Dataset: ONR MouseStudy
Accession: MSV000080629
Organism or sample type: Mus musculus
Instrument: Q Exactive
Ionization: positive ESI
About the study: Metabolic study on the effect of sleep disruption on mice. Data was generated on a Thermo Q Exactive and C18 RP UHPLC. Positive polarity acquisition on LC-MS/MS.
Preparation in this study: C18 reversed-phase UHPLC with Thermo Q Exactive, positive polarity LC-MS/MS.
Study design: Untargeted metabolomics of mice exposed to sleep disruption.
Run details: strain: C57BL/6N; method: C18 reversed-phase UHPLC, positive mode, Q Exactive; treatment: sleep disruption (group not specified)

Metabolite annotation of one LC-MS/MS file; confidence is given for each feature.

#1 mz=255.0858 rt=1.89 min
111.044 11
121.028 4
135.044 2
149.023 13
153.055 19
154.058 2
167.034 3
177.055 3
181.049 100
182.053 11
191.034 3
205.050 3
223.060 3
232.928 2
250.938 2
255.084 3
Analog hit: Vanillylmandelic acid | COc1cc(C(O)C(=O)O)ccc1O | [M+H]+ | delta +56.0262 | +C3H4O. That gives C12H14O6 ([M+H]+). The scaffold is a hypothesis.
Peaks:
- m/z 111.044 C6H7O2+
- m/z 149.023 C8H5O3+
- m/z 153.055 C8H9O3+
- m/z 181.049 C9H9O4+
- m/z 205.050 C11H9O4+
- m/z 255.084 C12H15O6+ (precursor)

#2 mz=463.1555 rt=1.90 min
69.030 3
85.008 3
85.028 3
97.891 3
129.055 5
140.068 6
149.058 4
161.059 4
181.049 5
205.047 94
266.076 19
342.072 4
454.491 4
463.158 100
Likely formula C21H28O10 ([M+Na]+, ion C21H28NaO10+).
Candidates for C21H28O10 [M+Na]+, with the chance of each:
- COc1cc(C(O)C(CO)Oc2c(OC)cc(C(O)C(O)CO)cc2OC)ccc1O (0.20)
- something else (0.80)
Peaks:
- m/z 129.055 C6H9O3+
- m/z 149.058 C7H10NaO2+
- m/z 161.059 C10H9O2+
- m/z 181.049 C9H9O4+
- m/z 205.047 C9H10NaO4+
- m/z 266.076 C11H15NaO6+•
- m/z 463.158 C21H28NaO10+ (precursor)

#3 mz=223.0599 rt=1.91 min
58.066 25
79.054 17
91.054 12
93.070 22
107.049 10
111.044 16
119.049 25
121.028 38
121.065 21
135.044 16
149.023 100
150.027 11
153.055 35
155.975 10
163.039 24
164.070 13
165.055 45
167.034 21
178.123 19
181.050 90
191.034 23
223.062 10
The ion is C11H11O5+.
Peaks:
- m/z 79.054 C6H7+
- m/z 91.054 C7H7+
- m/z 93.070 C7H9+
- m/z 107.049 C7H7O+
- m/z 111.044 C6H7O2+
- m/z 119.049 C8H7O+
- m/z 121.028 C7H5O2+
- m/z 121.065 C8H9O+
- m/z 135.044 C8H7O2+
- m/z 149.023 C8H5O3+
- m/z 153.055 C8H9O3+
- m/z 163.039 C9H7O3+
- m/z 165.055 C9H9O3+
- m/z 167.034 C8H7O4+
- m/z 181.050 C9H9O4+
- m/z 191.034 C10H7O4+
- m/z 223.062 C11H11O5+ (precursor)

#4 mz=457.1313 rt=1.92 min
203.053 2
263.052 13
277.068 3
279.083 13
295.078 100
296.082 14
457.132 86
Likely formula C18H26O12 ([M+Na]+, ion C18H26NaO12+). Likely class: Prenol lipids.
Candidates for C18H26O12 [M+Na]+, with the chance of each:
- COC(=O)CC1C(C(=O)OC)=COC(OC2OC(CO)C(O)C(O)C2O)C1=CCO (0.40)
- something else (0.60)
Peaks:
- m/z 263.052 C11H12NaO6+
- m/z 279.083 C12H16NaO6+
- m/z 295.078 C12H16NaO7+
- m/z 457.132 C18H26NaO12+ (precursor)

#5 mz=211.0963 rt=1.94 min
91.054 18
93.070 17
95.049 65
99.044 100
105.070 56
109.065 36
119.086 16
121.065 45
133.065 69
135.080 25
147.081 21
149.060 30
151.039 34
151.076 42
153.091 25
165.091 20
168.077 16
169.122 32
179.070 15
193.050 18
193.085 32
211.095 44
The ion is C11H15O4+.
Peaks:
- m/z 91.054 C7H7+
- m/z 93.070 C7H9+
- m/z 95.049 C6H7O+
- m/z 99.044 C5H7O2+
- m/z 105.070 C8H9+
- m/z 109.065 C7H9O+
- m/z 119.086 C9H11+
- m/z 121.065 C8H9O+
- m/z 133.065 C9H9O+
- m/z 135.080 C9H11O+
- m/z 147.081 C10H11O+
- m/z 149.060 C9H9O2+
- m/z 151.039 C8H7O3+
- m/z 151.076 C9H11O2+
- m/z 153.091 C9H13O2+
- m/z 165.091 C10H13O2+
- m/z 179.070 C10H11O3+
- m/z 193.085 C11H13O3+
- m/z 211.095 C11H15O4+ (precursor)
